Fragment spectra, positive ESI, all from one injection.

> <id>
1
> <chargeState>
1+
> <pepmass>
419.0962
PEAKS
MZ 105.0320 INT 100 (C7H5O+)
MZ 279.0495 INT 18
MZ 297.0599 INT 14
MZ 401.0837 INT 14 (C20H17O9+ loss of H2O)
MZ 251.0548 INT 12
MZ 123.0434 INT 8 (C7H7O2+)
MZ 106.0363 INT 8
MZ 383.0797 INT 5
Assignment: Composition C20H19O10+; not identified further. Likely class: Organooxygen compounds. Estimated probability 0.99. It comes off at 3.2 min.

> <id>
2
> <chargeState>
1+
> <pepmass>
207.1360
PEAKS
MZ 207.1356 INT 100 (C13H19O2+ (precursor))
MZ 161.1311 INT 86 (C12H17+ loss of CH2O2)
MZ 189.1295 INT 29
MZ 121.0981 INT 27
MZ 119.0842 INT 26 (C9H11+ loss of C4H8O2)
MZ 107.0836 INT 16
MZ 122.1081 INT 12
MZ 147.1170 INT 12
MZ 147.0833 INT 9
MZ 105.0675 INT 8
Assignment: Composition C13H19O2+; not identified further. Estimated probability 0.94. It comes off at 2.6 min.

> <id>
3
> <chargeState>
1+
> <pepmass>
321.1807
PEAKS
MZ 166.0846 INT 100 (C9H12NO2+ loss of C8H13NO2)
MZ 120.0794 INT 35 (C8H10N+)
MZ 156.1009 INT 35 (C8H14NO2+ loss of C9H11NO2)
MZ 128.1066 INT 32 (C7H14NO+ loss of C10H11NO3)
MZ 86.0953 INT 22 (C5H12N+)
MZ 315.1454 INT 9
MZ 321.1822 INT 6
MZ 158.9960 INT 5
MZ 153.1242 INT 3
MZ 300.1432 INT 3
Assignment: Likely formula C17H24N2O4 ([M+H]+, ion C17H25N2O4+). Likely class: Carboxylic acids and derivatives. Estimated probability 0.94. It comes off at 3.4 min.
Candidates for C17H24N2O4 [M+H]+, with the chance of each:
CC(=O)NC(CC(C)C)C(=O)NC(Cc1ccccc1)C(=O)O: 20%
CCC(C)C(NC(C)=O)C(=O)NC(Cc1ccccc1)C(=O)O (in silico): 16%
other: 64%

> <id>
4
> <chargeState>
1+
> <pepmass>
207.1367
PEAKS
MZ 207.1361 INT 100 (C13H19O2+ (precursor))
MZ 161.1315 INT 33 (C12H17+ loss of CH2O2)
MZ 121.0993 INT 26 (C9H13+ loss of C4H6O2)
MZ 147.0416 INT 19
MZ 123.1174 INT 14
MZ 107.0847 INT 12 (C8H11+ loss of C5H8O2)
MZ 135.1107 INT 9
MZ 139.1110 INT 9 (C9H15O+ loss of C4H4O)
MZ 189.1289 INT 8
MZ 162.0087 INT 8
Assignment: Composition C13H19O2+; not identified further. Estimated probability 1.00. It comes off at 3.2 min.

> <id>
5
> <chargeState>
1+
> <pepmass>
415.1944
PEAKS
MZ 121.1004 INT 100 (C9H13+)
MZ 311.1465 INT 58 (C16H23O6+ loss of C4H8O3)
MZ 149.0938 INT 53
MZ 167.1049 INT 43 (C10H15O2+)
MZ 119.0852 INT 32 (C9H11+)
MZ 283.1533 INT 21
MZ 293.1366 INT 19 (C16H21O5+ loss of C4H10O4)
MZ 93.0689 INT 10 (C7H9+)
MZ 145.0506 INT 7
MZ 122.1003 INT 7
Assignment: Composition C20H31O9+; not identified further. Estimated probability 0.99. It comes off at 3.1 min.

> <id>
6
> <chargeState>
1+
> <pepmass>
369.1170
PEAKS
MZ 207.0640 INT 100 (C11H11O4+ loss of C6H10O5)
MZ 369.1180 INT 27 (C17H21O9+ (precursor))
MZ 175.0377 INT 24 (C10H7O3+ loss of C7H14O6)
MZ 351.1053 INT 14 (C17H19O8+ loss of H2O)
MZ 208.0668 INT 13
MZ 147.0425 INT 9 (C9H7O2+)
MZ 176.0427 INT 4
MZ 326.0784 INT 4
MZ 119.0455 INT 4
MZ 303.0848 INT 4
Assignment: Composition C17H21O9+; not identified further. Likely class: Cinnamic acids and derivatives. Estimated probability 1.00. It comes off at 2.8 min.

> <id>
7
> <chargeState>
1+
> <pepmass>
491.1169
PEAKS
MZ 177.0526 INT 100 (C10H9O3+)
MZ 145.0258 INT 19
MZ 178.0564 INT 10
MZ 149.0585 INT 5 (C9H9O2+)
MZ 117.0315 INT 4
Assignment: Composition C23H23O12+; not identified further. Likely class: Cinnamic acids and derivatives. Estimated probability 0.98. It comes off at 3.4 min.

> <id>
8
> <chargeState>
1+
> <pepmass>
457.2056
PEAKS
MZ 189.1256 INT 100 (C13H17O+)
MZ 209.1518 INT 40 (C13H21O2+)
MZ 174.1024 INT 19 (C12H14O+•)
MZ 151.1099 INT 16 (C10H15O+)
MZ 191.1423 INT 16 (C13H19O+)
MZ 190.1335 INT 13 (C13H18O+•)
MZ 457.2007 INT 11 (C22H33O10+ (precursor))
MZ 127.0363 INT 11
MZ 85.0284 INT 9 (C4H5O2+)
MZ 175.1451 INT 8
Assignment: Likely formula C22H32O10 ([M+H]+, ion C22H33O10+). Estimated probability 0.91. It comes off at 3.0 min.
Candidates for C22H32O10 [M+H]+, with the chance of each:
CC1=CC(=O)CC(C)(C)C1C=CC(C)OC1OC(COC(=O)CC(=O)O)C(O)C(O)C1O (in silico): 19%
other: 81%

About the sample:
Organism or sample type: Citrus sinensis
Acquired on: maXis 4G
Study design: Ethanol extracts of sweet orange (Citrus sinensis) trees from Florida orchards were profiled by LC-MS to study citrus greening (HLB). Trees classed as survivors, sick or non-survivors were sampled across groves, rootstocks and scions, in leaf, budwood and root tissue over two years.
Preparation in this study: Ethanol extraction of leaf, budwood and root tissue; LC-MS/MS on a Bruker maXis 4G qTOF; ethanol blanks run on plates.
Setting: orchard grove
Extract: ethanol
Disease rating: 2
Health: Survivor
Strain: Parson Brown scion
Genotype: rootstock Sour Orange
Material: Roots
Title: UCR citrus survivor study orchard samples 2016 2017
